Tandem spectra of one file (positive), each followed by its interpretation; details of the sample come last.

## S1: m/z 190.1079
84.0452 50 C4H6NO+
84.0816 21 C5H10N+
87.0449 15 C4H7O2+
98.0609 3
98.0971 5 C6H12N+ loss of C2H4O4
102.0557 22 C4H8NO2+ loss of C4H8O2
112.0764 32 C6H10NO+ loss of C2H6O3
113.0798 4
126.0917 4
130.0504 100 C5H8NO3+ loss of C3H8O
130.0868 14 C6H12NO2+ loss of C2H4O2
131.0539 10
144.0659 4 C6H10NO3+ loss of C2H6O
144.1024 52 C7H14NO2+ loss of CH2O2
145.1060 6
148.0609 15 C5H10NO4+ loss of C3H6
172.0975 4 C8H14NO3+ loss of H2O
190.1084 13 C8H16NO4+ precursor
Assignment: Composition C8H16NO4+; not identified further. Likely class: Carboxylic acids and derivatives. RT = 1.1 min

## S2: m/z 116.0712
55.0188 9 C3H3O+ loss of C2H7NO
55.0552 18 C4H7+ loss of CH3NO2
56.0504 8 C3H6N+ loss of C2H4O2
57.0344 5 C3H5O+ loss of C2H5NO
69.0344 53 C4H5O+ loss of CH5NO
70.0660 86 C4H8N+ loss of CH2O2
71.0500 51 C4H7O+ loss of CH3NO
74.0245 28 C2H4NO2+ loss of C3H6
74.0609 3
85.0292 23 C4H5O2+ loss of CH5N
88.0401 12 C3H6NO2+ loss of C2H4
88.0765 9 C4H10NO+ loss of CO
98.0608 47 C5H8NO+ loss of H2O
98.0972 8
99.0086 4
99.0448 12 C5H7O2+ loss of NH3
99.0639 5
116.0712 100 C5H10NO2+ precursor
Assignment: Composition C5H10NO2+; not identified further. Possibly formed in the source. RT = 1.1 min

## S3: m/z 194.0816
69.0343 59 C4H5O+
70.0377 3
81.0343 14 C5H5O+
86.0608 28 C4H8NO+
87.0448 3 C4H7O2+
98.0608 19 C5H8NO+ loss of C5H4O2
109.0291 48 C6H5O2+ loss of C4H7NO
110.0324 3
110.0607 25 C6H8NO+ loss of C4H4O2
125.0479 4
126.0556 5 C6H8NO2+ loss of C4H4O
130.0656 3 C9H8N+ loss of CH2O2 + H2O
138.0554 6 C7H8NO2+ loss of C3H4O
148.0762 8 C9H10NO+ loss of CH2O2
159.0444 3 C10H7O2+ loss of H2O + NH3
166.0871 7 C9H12NO2+ loss of CO
176.0710 12 C10H10NO2+ loss of H2O
194.0818 100 C10H12NO3+ precursor
Assignment: Composition C10H12NO3+; not identified further. Possibly formed in the source. RT = 1.1 min

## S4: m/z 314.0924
97.0292 61 C5H5O2+
98.0324 3
136.0623 100 C5H6N5+
137.0667 5
143.0166 3 C6H7O2S+
164.0573 8 C6H6N5O+
164.0712 3
178.0733 3 C7H8N5O+
179.0377 4
296.0816 5
314.0927 26 C11H16N5O4S+ precursor
Assignment: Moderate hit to 5'-Deoxy-5'-(methylsulfinyl)adenosine, CS(=O)CC1OC(n2cnc3c(N)ncnc32)C(O)C1O; C11H15N5O4S as [M+H]+. The formula is firmer than the structure. RT = 1.0 min

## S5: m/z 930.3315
69.0343 16 C4H5O+
81.0343 13 C5H5O+
85.0292 44 C4H5O2+
97.0292 22 C5H5O2+
99.0448 8 C5H7O2+
109.0290 41 C6H5O2+
127.0395 42 C6H7O3+
145.0500 18 C6H9O4+
163.0605 16 C6H11O5+
187.0607 100 C8H11O5+
188.0640 7
205.0713 70 C8H13O6+
206.0746 6
325.1141 7 C12H21O10+
349.1140 15 C14H21O10+
367.1245 9 C14H23O11+
391.1252 7 C16H23O11+
553.1760 6
Assignment: Ion C34H60NO28+, likely [M+NH4]+ of C34H56O28; structure open. Likely class: Organooxygen compounds. RT = 1.1 min

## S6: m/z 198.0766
70.0659 4
74.0971 3
106.0659 8 C7H8N+ loss of C2H4O4
124.0765 9 C7H10NO+ loss of C2H2O3
134.0606 70 C8H8NO+ loss of CH2O2 + H2O
135.0640 11
152.0712 21 C8H10NO2+ loss of CH2O2
153.0742 5
162.0555 100 C9H8NO2+ loss of 2 H2O
163.0593 12
180.0662 59 C9H10NO3+ loss of H2O
181.0706 9
181.0965 6
198.0767 31 C9H12NO4+ precursor
Assignment: Ion C9H12NO4+, likely [M+H]+ of C9H11NO4; structure open. RT = 1.0 min

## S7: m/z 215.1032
70.0660 8 C4H8N+
72.0817 100 C4H10N+
73.0850 5
87.0449 4
110.0606 3
124.0401 4 C6H6NO2+ loss of C3H9NO2
128.0711 4
134.0605 5 C8H8NO+ loss of CH7NO3
136.0764 3
152.0712 3
156.0665 3
156.1024 17 C8H14NO2+ loss of CHNO2
162.0554 4
170.0821 6 C8H12NO3+ loss of CH3NO
180.0663 4
198.0769 5 C9H12NO4+ loss of NH3
198.1119 3
215.1053 4 C9H15N2O4+ precursor
Assignment: Composition C9H15N2O4+; not identified further. RT = 1.0 min

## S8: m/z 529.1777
61.0294 6 C2H5O2+
69.0344 36 C4H5O+
81.0343 36 C5H5O+
85.0292 97 C4H5O2+
97.0291 34 C5H5O2+
99.0448 17 C5H7O2+
109.0290 36 C6H5O2+
127.0395 62 C6H7O3+
145.0500 26 C6H9O4+
163.0605 25 C6H11O5+
173.0451 7 C7H9O5+
187.0607 100 C8H11O5+
188.0639 8
205.0714 53 C8H13O6+
271.0818 7 C12H15O7+
331.1037 12 C14H19O9+
349.1137 38
350.1136 6
Assignment: Ion C20H33O16+, likely [M+H]+ of C20H32O16; structure open. RT = 1.0 min

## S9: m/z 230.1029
69.0344 18 C4H5O+
70.0660 13 C4H8N+
86.0609 79 C4H8NO+
97.0292 38 C5H5O2+
98.0608 100 C5H8NO+
99.0639 7
109.0292 16 C6H5O2+
110.0605 8 C6H8NO+
123.0921 9
143.0904 7
166.0863 5 C9H12NO2+ loss of CH2O2 + H2O
182.0818 37 C9H12NO3+ loss of CH4O2
194.0819 96 C10H12NO3+ loss of 2 H2O
195.0850 12
212.0924 42 C10H14NO4+ loss of H2O
213.0953 6
213.1240 8
230.1031 23 C10H16NO5+ precursor
Assignment: Composition C10H16NO5+; not identified further. RT = 1.1 min

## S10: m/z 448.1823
70.0661 8 C4H8N+
84.0451 6 C4H6NO+
85.0293 14 C4H5O2+
96.0452 11 C5H6NO+
97.0291 17 C5H5O2+
107.0499 100 C7H7O+
108.0530 10
126.0555 6 C6H8NO2+
127.0393 11 C6H7O3+
144.0660 23 C6H10NO3+
154.0866 8 C8H12NO2+
162.0767 50 C6H12NO4+
268.1191 11 C13H18NO5+
306.1189 10
324.1299 26 C12H22NO9+
430.1724 39 C19H28NO10+ loss of H2O
431.1746 13
448.1822 47 C19H30NO11+ precursor
Assignment: Composition C19H30NO11+; not identified further. RT = 1.1 min

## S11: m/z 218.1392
70.0660 10 C4H8N+
71.0500 11 C4H7O+
84.0452 12 C4H6NO+
84.0815 7 C5H10N+
86.0972 40 C5H12N+
102.0557 7 C4H8NO2+
107.0498 12 C7H7O+
112.0765 10 C6H10NO+
113.1080 9
114.0557 10 C5H8NO2+
130.0504 9 C5H8NO3+ loss of C5H12O
158.0818 11 C7H12NO3+ loss of C3H8O
159.0759 8
170.0818 8 C8H12NO3+ loss of C2H8O
172.0974 9 C8H14NO3+ loss of C2H6O
200.0925 15
200.1288 23 C10H18NO3+ loss of H2O
218.1393 100 C10H20NO4+ precursor
Assignment: Composition C10H20NO4+; not identified further. RT = 1.0 min

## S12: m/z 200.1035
70.0660 22 C4H8N+
84.0815 6 C5H10N+
87.0449 9 C4H7O2+
99.0687 7
121.0768 7 C7H9N2+ loss of CH5NO3
123.0925 16 C7H11N2+ loss of CH3NO3
138.1031 31 C7H12N3+ loss of CH2O3
140.0711 12 C7H10NO2+ loss of CH4N2O
140.1078 5
142.0869 8 C7H12NO2+ loss of CH2N2O
154.0979 29 C7H12N3O+ loss of CH2O2
154.1231 12
177.0617 6
182.0934 90 C8H12N3O2+ loss of H2O
182.1161 6
183.0964 12
183.1136 14
200.1036 100 C8H14N3O3+ precursor
Assignment: Composition C8H14N3O3+; not identified further. RT = 1.1 min

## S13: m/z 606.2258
61.0293 3
69.0344 16 C4H5O+
81.0343 15 C5H5O+
85.0292 29 C4H5O2+
97.0292 16 C5H5O2+
99.0448 9 C5H7O2+
109.0291 34 C6H5O2+
127.0396 32 C6H7O3+
139.0399 3
145.0502 10 C6H9O4+
187.0608 100 C8H11O5+
188.0642 8
205.0714 64 C8H13O6+
206.0748 6
331.1038 3
349.1147 3
391.1250 7
Assignment: Ion C22H40NO18+, likely [M+NH4]+ of C22H36O18; structure open. RT = 1.0 min

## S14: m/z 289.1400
70.0659 15 C4H8N+
83.0499 12 C5H7O+
87.0448 13 C4H7O2+
98.0609 15 C5H8NO+
110.0605 10 C6H8NO+
111.0448 21 C6H7O2+
114.0921 23 C6H12NO+
128.0712 18 C6H10NO2+
163.0871 10 C9H11N2O+
175.0870 17 C10H11N2O+
189.1031 10 C11H13N2O+
194.0817 18 C10H12NO3+ loss of C2H9NO3
212.0926 11 C10H14NO4+ loss of C2H7NO2
217.0979 16 C12H13N2O2+ loss of H8O4
271.1297 20 C12H19N2O5+ loss of H2O
271.1641 13
272.1139 34 C12H18NO6+ loss of NH3
289.1408 100 C12H21N2O6+ precursor
Assignment: Composition C12H21N2O6+; not identified further. RT = 1.0 min

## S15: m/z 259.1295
70.0660 26 C4H8N+
81.0343 100 C5H5O+
84.0453 12 C4H6NO+
84.0816 82 C5H10N+
86.0972 17 C5H12N+
97.0292 9 C5H5O2+
110.0605 9 C6H8NO+
112.0764 25 C6H10NO+
116.0711 9 C5H10NO2+
126.0919 28 C7H12NO+
128.0712 9 C6H10NO2+
130.0504 15 C5H8NO3+
130.0868 18 C6H12NO2+
147.0768 16 C5H11N2O3+
213.1239 14 C10H17N2O3+ loss of CH2O2
242.1030 32 C11H16NO5+ loss of NH3
242.1375 9
259.1305 22 C11H19N2O5+ precursor
Assignment: Composition C11H19N2O5+; not identified further. RT = 1.0 min.
Ranked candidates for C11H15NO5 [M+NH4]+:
O=C(O)CCCC(NCc1ccco1)C(=O)O: 0.20
CC(=O)OC(C)C(NCc1ccco1)C(=O)O: 0.03
none of these: 0.77

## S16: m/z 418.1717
70.0660 8 C4H8N+
84.0815 9 C5H10N+
85.0293 7 C4H5O2+
86.0970 9 C5H12N+
97.0291 10 C5H5O2+
98.0609 6 C5H8NO+
107.0498 6 C7H7O+
129.1028 7
137.0601 100 C8H9O2+
138.0635 6
144.0658 11 C6H10NO3+
154.0866 14 C8H12NO2+
186.0767 7 C8H12NO4+
246.0980 15 C10H16NO6+
264.1087 47 C10H18NO7+
282.1199 6 C10H20NO8+
400.1635 6 C18H26NO9+ loss of H2O
418.1717 9 C18H28NO10+ precursor
Assignment: Composition C18H28NO10+; not identified further. RT = 1.1 min

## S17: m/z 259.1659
70.0660 37 C4H8N+
71.0694 8
81.0343 52 C5H5O+
84.0452 10 C4H6NO+
84.0816 100 C5H10N+
86.0973 19 C5H12N+
95.0612 26 C5H7N2+
107.0498 10 C7H7O+
112.0764 26 C6H10NO+
116.0713 13 C5H10NO2+
126.0920 61 C7H12NO+
128.0713 7 C6H10NO2+
130.0506 12 C5H8NO3+
130.0869 7 C6H12NO2+
147.0770 20 C5H11N2O3+
242.1029 29
242.1396 15 C12H20NO4+ loss of NH3
259.1660 43 C12H23N2O4+ precursor
Assignment: Composition C12H23N2O4+; not identified further. RT = 1.0 min

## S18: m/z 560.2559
57.0708 3
69.0344 13 C4H5O+
81.0342 5 C5H5O+
84.0815 8 C5H10N+
85.0293 45 C4H5O2+
86.0973 33 C5H12N+
97.0292 12 C5H5O2+
127.0397 13 C6H7O3+
129.1028 5
145.0497 7 C6H9O4+
152.1070 5 C9H14NO+
200.1288 15 C10H18NO3+
218.1395 100 C10H20NO4+
219.1430 10
236.1497 6 C10H22NO5+
542.2452 46
543.2505 14
560.2498 43
Assignment: Ion C22H42NO15+, likely [M+H]+ of C22H41NO15; structure open. Likely class: Organooxygen compounds. RT = 1.1 min

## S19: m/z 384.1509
69.0344 29 C4H5O+
81.0343 23 C5H5O+
85.0292 59 C4H5O2+
97.0292 35 C5H5O2+
99.0447 13 C5H7O2+
107.0499 26 C7H7O+
109.0290 40 C6H5O2+
110.0719 35
127.0396 48 C6H7O3+
145.0499 19 C6H9O4+
156.0774 29
187.0607 100 C8H11O5+
202.0727 12 C8H12NO5+
205.0714 81 C8H13O6+
220.0828 13 C8H14NO6+
252.1101 33 C9H18NO7+
366.1760 19
384.1486 33 C14H26NO11+ precursor
Assignment: Composition C14H26NO11+; not identified further. RT = 1.0 min

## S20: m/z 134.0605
53.0395 2
70.0658 4
71.0500 12
74.0246 11
75.0271 2
79.0551 61 C6H7+ loss of C2HNO
80.0506 1
81.0707 4
88.0403 7
88.0764 5
95.0497 4 C6H7O+ loss of C2HN
99.0451 1
106.0659 15 C7H8N+ loss of CO
107.0499 32 C7H7O+ loss of HCN
107.0613 4
112.0399 10
116.0712 2
134.0606 100 C8H8NO+ precursor
Assignment: Composition C8H8NO+; not identified further. RT = 1.0 min.
Ranked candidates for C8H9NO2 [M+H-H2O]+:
1,2,3,6-Tetrahydrophthalimide, O=C1NC(=O)C2CC=CCC12: 0.31
Phenylglycine, NC(C(=O)O)c1ccccc1: 0.04
none of these: 0.65

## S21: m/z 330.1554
70.0660 5 C4H8N+
81.0344 6 C5H5O+
86.0609 16 C4H8NO+
97.0292 9 C5H5O2+
98.9851 7
99.0448 5 C5H7O2+
107.0498 100 C7H7O+
108.0535 6
127.0393 8 C6H7O3+
156.1387 6 C9H18NO+
158.0819 9 C7H12NO3+
173.0451 28 C7H9O5+
188.0924 19 C8H14NO4+
206.1032 34 C8H16NO5+
224.1136 8 C8H18NO6+
312.1452 45 C15H22NO6+ loss of H2O
313.1479 9
330.1559 29 C15H24NO7+ precursor
Assignment: Composition C15H24NO7+; not identified further. RT = 1.1 min

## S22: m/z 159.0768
57.0457 31 C2H5N2+
69.0343 5 C4H5O+ loss of C2H6N2O2
70.0660 8 C4H8N+ loss of C2H3NO3
74.0721 23
86.0608 59 C4H8NO+ loss of C2H3NO2
87.0448 100 C4H7O2+ loss of C2H4N2O
97.0768 4
104.0713 73 C4H10NO2+ loss of C2HNO
113.0716 5 C5H9N2O+ loss of CH2O2
125.0715 32
129.0663 2
142.0980 4
143.0819 3
Assignment: Composition C6H11N2O3+; not identified further. Likely class: Carboxylic acids and derivatives. RT = 1.0 min

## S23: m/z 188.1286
69.0344 5 C4H5O+
70.0660 15 C4H8N+
84.0451 6 C4H6NO+
84.0816 8 C5H10N+
86.0608 5 C4H8NO+
87.0448 18 C4H7O2+
100.0764 11 C5H10NO+ loss of C4H8O2
112.0764 55 C6H10NO+ loss of C3H8O2
114.0557 11 C5H8NO2+ loss of C4H10O
128.0712 5 C6H10NO2+ loss of C3H8O
130.0869 100 C6H12NO2+ loss of C3H6O
131.0904 9
142.0504 24
142.0867 4 C7H12NO2+ loss of C2H6O
142.1232 17 C8H16NO+ loss of CH2O2
170.0453 6
170.0816 10
188.1290 13 C9H18NO3+ precursor
Assignment: Ion C9H18NO3+, likely [M+H]+ of C9H17NO3; structure open. Likely class: Carboxylic acids and derivatives. RT = 1.1 min

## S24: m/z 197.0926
106.0657 7 C7H8N+ loss of C2H5NO3
108.0451 2
124.0763 3
134.0605 64 C8H8NO+ loss of CH5NO2
152.0711 11 C8H10NO2+ loss of CH3NO
154.0867 3
162.0554 100 C9H8NO2+ loss of H2O + NH3
180.0661 61 C9H10NO3+ loss of NH3
197.0912 2 C9H13N2O3+ precursor
Assignment: Composition C9H13N2O3+; not identified further. RT = 1.0 min

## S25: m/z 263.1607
82.0659 6 C5H8N+
110.0607 7 C6H8NO+
118.0868 6 C5H12NO2+
126.0919 6 C7H12NO+
154.0867 93 C8H12NO2+
155.0902 8
172.0974 100 C8H14NO3+ loss of C3H9NO2
173.1009 10
174.1031 7
200.0823 2
246.0884 7
246.1341 12 C11H20NO5+ loss of NH3
263.1610 69 C11H23N2O5+ precursor
Assignment: Ion C11H23N2O5+, likely [M+H]+ of C11H22N2O5; structure open. RT = 1.1 min

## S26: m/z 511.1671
69.0344 32 C4H5O+
81.0343 37 C5H5O+
85.0292 100 C4H5O2+
97.0292 36 C5H5O2+
99.0448 17 C5H7O2+
109.0291 25 C6H5O2+
127.0396 57 C6H7O3+
145.0500 15 C6H9O4+
163.0604 6 C6H11O5+
171.0656 6 C8H11O4+
173.0451 9 C7H9O5+
187.0608 94 C8H11O5+
188.0640 8
205.0713 9 C8H13O6+
271.0820 22 C12H15O7+
331.1032 14 C14H19O9+
349.1143 16 C14H21O10+
511.1648 13 C20H31O15+ precursor
Assignment: Composition C20H31O15+; not identified further. RT = 1.0 min

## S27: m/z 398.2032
57.0707 3
69.0344 10 C4H5O+
81.0343 5 C5H5O+
85.0292 22 C4H5O2+
86.0972 31 C5H12N+
87.0447 3
97.0293 7 C5H5O2+
99.0449 4
107.0499 7 C7H7O+
110.0719 4
127.0396 11 C6H7O3+
152.1072 4 C9H14NO+
200.1287 18 C10H18NO3+
218.1394 100 C10H20NO4+
219.1427 14
380.1927 68 C16H30NO9+ loss of H2O
381.1972 15
398.2029 39 C16H32NO10+ precursor
Assignment: Composition C16H32NO10+; not identified further. Likely class: Organooxygen compounds. RT = 1.0 min

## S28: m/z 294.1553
81.0344 16 C5H5O+
86.0972 51 C5H12N+
88.0401 15 C3H6NO2+
97.0293 18 C5H5O2+
99.0449 16 C5H7O2+
107.0500 17 C7H7O+
133.0321 16
138.0554 25 C7H8NO2+
140.1075 16 C8H14NO+
144.0659 16 C6H10NO3+
211.0721 29
212.1288 29 C11H18NO3+ loss of CH6O4
230.1394 56 C11H20NO4+ loss of CH2O2 + H2O
258.1346 77 C12H20NO5+ loss of 2 H2O
259.0938 39
276.0885 29
276.1448 100 C12H22NO6+ loss of H2O
294.1545 38 C12H24NO7+ precursor
Assignment: Ion C12H24NO7+, likely [M+H]+ of C12H23NO7; structure open. Likely class: Carboxylic acids and derivatives. RT = 1.0 min.
Ranked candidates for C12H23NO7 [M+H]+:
CCC(C)C(NC(C=O)C(O)C(O)C(O)CO)C(=O)O (in silico): 0.13
CC(C)CC(NCC(=O)C(O)C(O)C(O)CO)C(=O)O: 0.04
CCC(C)C(N)C(=O)OC(C=O)C(O)C(O)C(O)CO: 0.04
none of these: 0.79

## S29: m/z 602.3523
72.0816 22 C4H10N+
83.0611 7 C4H7N2+
84.0452 20 C4H6NO+
84.0815 31 C5H10N+
86.0972 52 C5H12N+
101.0717 21 C4H9N2O+
129.1029 58 C6H13N2O+
185.1657 10 C10H21N2O+
213.1612 4 C11H21N2O2+
222.1245 6 C11H16N3O2+
228.1346 3 C10H18N3O3+
239.1509 15
240.1344 13 C9H16N6O2+•
262.1403 11 C10H20N3O5+
341.2201 4 C16H29N4O4+
372.1888 4 C15H26N5O6+
373.1737 4 C15H25N4O7+
602.3524 100 C26H48N7O9+ precursor
Assignment: Ion C26H48N7O9+, likely [M+H]+ of C26H47N7O9; structure open. RT = 1.1 min.
Ranked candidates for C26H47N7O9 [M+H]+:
CCC(C)C(N)C(=O)NC(C(=O)NC(CCC(N)=O)C(=O)NC(CCCCN)C(=O)NC(CC(=O)O)C(=O)O)C(C)C (in silico): 0.12
none of these: 0.88

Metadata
Sample origin: Cyrtopodium glutiniferum
Acquired on: Q Exactive Plus
Study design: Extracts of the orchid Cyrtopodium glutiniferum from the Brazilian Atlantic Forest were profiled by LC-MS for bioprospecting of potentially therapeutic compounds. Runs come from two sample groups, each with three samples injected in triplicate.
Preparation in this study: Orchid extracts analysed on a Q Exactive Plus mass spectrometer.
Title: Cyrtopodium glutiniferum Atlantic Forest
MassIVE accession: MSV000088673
